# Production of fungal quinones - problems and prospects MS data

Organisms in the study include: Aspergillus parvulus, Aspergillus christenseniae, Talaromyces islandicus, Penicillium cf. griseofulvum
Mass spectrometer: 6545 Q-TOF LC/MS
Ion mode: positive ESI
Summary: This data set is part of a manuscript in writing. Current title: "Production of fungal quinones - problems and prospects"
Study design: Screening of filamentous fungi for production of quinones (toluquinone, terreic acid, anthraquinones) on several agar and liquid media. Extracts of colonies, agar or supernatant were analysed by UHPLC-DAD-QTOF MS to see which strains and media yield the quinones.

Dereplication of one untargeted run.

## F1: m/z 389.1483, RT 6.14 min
59.0120 ... 242 C2H3O2+, 59.0467 ... 568, 60.0438 ... 783 C2H6NO+, 65.0369 ... 412, 68.9969 ... 912 C3HO2+, 69.0688 ... 328 C5H9+, 83.0487 ... 847 C5H7O+, 105.0689 ... 907 C8H9+, 123.0412 ... 463 C5H8NaO2+, 128.0615 ... 668 C10H8+•, 131.0492 ... 731 C9H7O+, 138.9715 ... 519, 143.0854 ... 752 C11H11+, 153.0541 ... 446 C8H9O3+, 154.0772 ... 372 C12H10+•, 156.0787 ... 352 C9H11NNa+, 175.0734 ... 353 C9H12NaO2+, 185.0949 ... 333 C13H13O+, 195.0814 ... 629, 197.1333 ... 460 C15H17+, 259.1401 ... 410, 389.1490 ... 1000 C21H22N2NaO4+ precursor
Call: The ion is C21H22N2NaO4+. This ion alone may not settle the call. Confidence 0.96.

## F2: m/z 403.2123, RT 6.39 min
85.0647 ... 114 C5H9O+, 95.0475 ... 76, 123.0799 ... 132 C8H11O+, 129.0668 ... 80, 139.0381 ... 979 C7H7O3+, 147.0804 ... 118 C10H11O+, 154.0612 ... 82, 167.0695 ... 196 C9H11O3+, 171.0809 ... 102 C12H11O+, 173.0944 ... 97 C12H13O+, 179.0708 ... 229 C10H11O3+, 183.0650 ... 106 C9H11O4+, 183.0785 ... 91 C13H11O+, 189.0897 ... 106 C12H13O2+, 191.0703 ... 141 C11H11O3+, 193.0845 ... 180 C11H13O3+, 205.0860 ... 264 C12H13O3+, 221.0808 ... 292 C12H13O4+, 231.1010 ... 172 C14H15O3+, 283.1330 ... 485 C18H19O3+, 301.1428 ... 868 C18H21O4+, 403.2101 ... 1000 C23H31O6+ precursor
Call: Likely formula C23H30O6 ([M+H]+, ion C23H31O6+). Likely class: Pyrans. Confidence 0.93.

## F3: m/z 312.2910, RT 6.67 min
41.0380 ... 434 C3H5+, 43.0535 ... 386 C3H7+, 55.0535 ... 1000 C4H7+, 56.0485 ... 394 C3H6N+, 57.0327 ... 113 C3H5O+, 67.0408 ... 83, 67.0538 ... 544 C5H7+, 68.0495 ... 104 C4H6N+, 69.0691 ... 677 C5H9+, 70.0637 ... 123 C4H8N+, 71.0855 ... 170 C5H11+, 79.0537 ... 377 C6H7+, 81.0698 ... 369 C6H9+, 91.0535 ... 297 C7H7+, 93.0693 ... 391 C7H9+, 95.0858 ... 99 C7H11+, 96.0800 ... 77 C6H10N+, 97.1014 ... 94 C7H13+, 119.0485 ... 79, 122.0959 ... 71, 128.0598 ... 141, 131.0851 ... 120
Call: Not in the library, but it fragments like SPB 18:1;O2 offset by +12.0000 = +C. Ion C19H38NO2+, neutral C19H37NO2. Treat the relationship as a lead only.

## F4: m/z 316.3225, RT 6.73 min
41.0383 ... 146 C3H5+, 42.0333 ... 152 C2H4N+, 43.0534 ... 1000 C3H7+, 44.0493 ... 165 C2H6N+, 45.0325 ... 133 C2H5O+, 55.0533 ... 38, 57.0693 ... 767 C4H9+, 58.0640 ... 25, 68.0501 ... 21, 70.0647 ... 692 C4H8N+, 71.0852 ... 210 C5H11+, 85.1002 ... 35, 88.0752 ... 432 C4H10NO+, 102.0899 ... 27, 106.0855 ... 326 C4H12NO2+
Call: Likely formula C19H41NO2 ([M+H]+, ion C19H42NO2+). Likely class: Organonitrogen compounds. Confidence 0.94.
Ranked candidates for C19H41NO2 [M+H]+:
  2-[2-hydroxyethyl(pentadecyl)amino]ethanol, CCCCCCCCCCCCCCCN(CCO)CCO (0.44)
  2-[2-hydroxyethyl(13-methyltetradecyl)amino]ethanol, CC(C)CCCCCCCCCCCCN(CCO)CCO (0.04)
  other (0.52)

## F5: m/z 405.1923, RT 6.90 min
43.0168 ... 532 C2H3O+, 55.0534 ... 271 C4H7+, 57.0326 ... 248 C3H5O+, 57.0693 ... 247 C4H9+, 69.0327 ... 746 C4H5O+, 83.0125 ... 476 C4H3O2+, 91.0536 ... 276 C7H7+, 105.0690 ... 193 C8H9+, 107.0480 ... 265 C7H7O+, 109.0639 ... 280 C7H9O+, 117.0698 ... 235 C9H9+, 119.0855 ... 283 C9H11+, 125.0231 ... 1000 C6H5O3+, 128.0604 ... 186, 129.0700 ... 221 C10H9+, 133.0629 ... 199, 147.0428 ... 196 C9H7O2+, 147.0807 ... 321 C10H11O+, 161.0597 ... 184 C10H9O2+, 171.0798 ... 234 C12H11O+, 179.0699 ... 187 C10H11O3+, 189.0896 ... 215 C12H13O2+
Call: The ion is C22H29O7+. Possibly formed in the source. Confidence 0.99.

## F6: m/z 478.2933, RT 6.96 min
44.0492 ... 300 C2H6N+, 62.0592 ... 257 C2H8NO+, 153.1263 ... 24 C10H17O+, 263.2391 ... 22, 298.9823 ... 28, 306.2801 ... 19 C20H36NO+, 335.1632 ... 15, 337.2737 ... 462 C21H37O3+, 338.0290 ... 10, 338.2788 ... 31, 417.2375 ... 21 C21H38O6P+, 460.2818 ... 439 C23H43NO6P+, 461.2899 ... 34, 476.1664 ... 11, 478.2920 ... 1000 C23H45NO7P+ precursor
Call: LPE 18:2, C23H44NO7P, [M+H]+; lysophosphatidylethanolamine by its class-specific fragments.

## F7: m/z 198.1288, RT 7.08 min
56.0482 ... 49 C3H6N+, 77.0375 ... 75 C6H5+, 79.0536 ... 164 C6H7+, 91.0529 ... 173 C7H7+, 94.9655 ... 45, 129.0693 ... 215 C10H9+, 130.0647 ... 89 C9H8N+, 142.0772 ... 104 C11H10+•, 144.0798 ... 45 C10H10N+, 154.0649 ... 499 C11H8N+, 155.0724 ... 377 C11H9N+•, 156.0799 ... 375 C11H10N+, 157.1001 ... 58 C12H13+, 166.0781 ... 70, 167.0738 ... 78, 168.0802 ... 520 C12H10N+, 169.0879 ... 577 C12H11N+•, 181.1004 ... 59 C14H13+, 182.0951 ... 258 C13H12N+, 183.1039 ... 1000 C13H13N+•, 184.1091 ... 49, 198.1273 ... 936 C14H16N+ precursor
Call: The ion is C14H16N+. Confidence 0.99.

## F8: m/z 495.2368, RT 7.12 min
121.0823 ... 22, 285.0727 ... 233, 353.1340 ... 50 C19H22NaO5+, 427.1722 ... 932 C22H28NaO7+, 495.2347 ... 1000 C27H36NaO7+ precursor
Call: Likely formula C27H36O7 ([M+Na]+, ion C27H36NaO7+). Confidence 0.95.
Ranked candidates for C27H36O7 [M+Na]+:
  Avertoxin A, CCC1OC2OC(C=CC=CC=Cc3oc(=O)cc(OCC=C(C)C)c3C)C(O)C2(C)C1(C)O (0.39)
  C=CC(C)(C)Oc1ccc(C=CC(OC)=C(C)C(=COC)C(=O)OC)cc1OCC1OC1(C)C (0.09)
  9-Methoxystrobilurin K, C=CC(C)(C)OC1COc2ccc(C=CC(OC)=C(C)C(=COC)C(=O)OC)cc2OC1(C)C (0.05)
  9-methoxystrobilurin G, COC=C(C(=O)OC)C(C)=C(C=Cc1ccc2c(c1)OC(C)(C)C(OCC=C(C)C)CO2)OC (0.05)
  9-methoxystrobilurin L, C=CC(C)(C)OC(C)(C)C1COc2ccc(C=CC(OC)=C(C)C(=COC)C(=O)OC)cc2O1 (0.04)
  other (0.38)

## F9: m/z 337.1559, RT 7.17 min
43.0167 ... 37, 70.0646 ... 53 C4H8N+, 98.0590 ... 81 C5H8NO+, 125.0236 ... 49 C6H5O3+, 130.0652 ... 67 C9H8N+, 140.0697 ... 86 C7H10NO2+, 154.0648 ... 123 C11H8N+, 155.0614 ... 86, 167.0724 ... 109 C12H9N+•, 168.0801 ... 84 C12H10N+, 169.0761 ... 827 C11H9N2+, 170.0842 ... 38, 180.0807 ... 78 C13H10N+, 181.0885 ... 231 C13H11N+•, 196.1120 ... 360 C14H14N+, 206.0840 ... 120 C14H10N2+•, 207.0921 ... 127 C14H11N2+, 221.0720 ... 46, 235.0862 ... 81 C15H11N2O+, 239.0817 ... 206 C14H11N2O2+, 263.0819 ... 1000 C16H11N2O2+, 281.0919 ... 130 C16H13N2O3+
Call: Likely formula C20H20N2O3 ([M+H]+, ion C20H21N2O3+). Confidence 0.94.

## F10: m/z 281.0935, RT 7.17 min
169.0757 ... 29, 206.0838 ... 22, 234.0752 ... 30, 239.0821 ... 140 C14H11N2O2+, 263.0823 ... 1000 C16H11N2O2+, 281.0920 ... 872 C16H13N2O3+ precursor
Call: Likely formula C16H12N2O3 ([M+H]+, ion C16H13N2O3+). Confidence 0.99.

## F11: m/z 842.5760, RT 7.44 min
86.0964 ... 798 C5H12N+, 136.0741 ... 158, 199.1818 ... 320, 227.1749 ... 1000 C12H23N2O2+, 249.1591 ... 236 C14H21N2O2+, 267.2419 ... 301 C16H31N2O+, 277.1541 ... 262 C15H21N2O3+, 295.2390 ... 306, 340.2585 ... 609 C18H34N3O3+, 345.2196 ... 196 C25H29O+, 390.2377 ... 582, 408.3203 ... 825 C23H42N3O3+, 458.3020 ... 604, 475.3267 ... 312, 503.3246 ... 304, 521.4088 ... 265 C34H53N2O2+, 543.3903 ... 355, 566.4258 ... 226, 571.3849 ... 367 C32H51N4O5+, 616.4066 ... 240 C33H54N5O6+, 684.4655 ... 406, 729.4901 ... 160
Call: Likely formula C45H75N7O8 ([M+H]+, ion C45H76N7O8+). Likely class: Carboxylic acids and derivatives. Confidence 0.93.

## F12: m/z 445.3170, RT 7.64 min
45.0322 ... 34, 69.0326 ... 185 C4H5O+, 69.0686 ... 35, 81.0325 ... 63 C5H5O+, 83.0482 ... 92 C5H7O+, 87.0440 ... 34, 93.0688 ... 34, 97.0996 ... 68, 99.0437 ... 66 C5H7O2+, 111.0429 ... 95 C6H7O2+, 121.1003 ... 36, 129.0547 ... 330 C6H9O3+, 139.1123 ... 47 C9H15O+, 147.0643 ... 239 C6H11O4+, 161.1317 ... 152 C12H17+, 165.0759 ... 162 C6H13O5+, 183.0853 ... 44 C6H15O6+, 245.2274 ... 100, 263.2362 ... 378 C18H31O+, 409.2950 ... 1000 C24H41O5+, 427.3040 ... 170 C24H43O6+, 445.3186 ... 35 C24H45O7+ precursor
Call: Likely formula C24H44O7 ([M+H]+, ion C24H45O7+). Confidence 0.85.
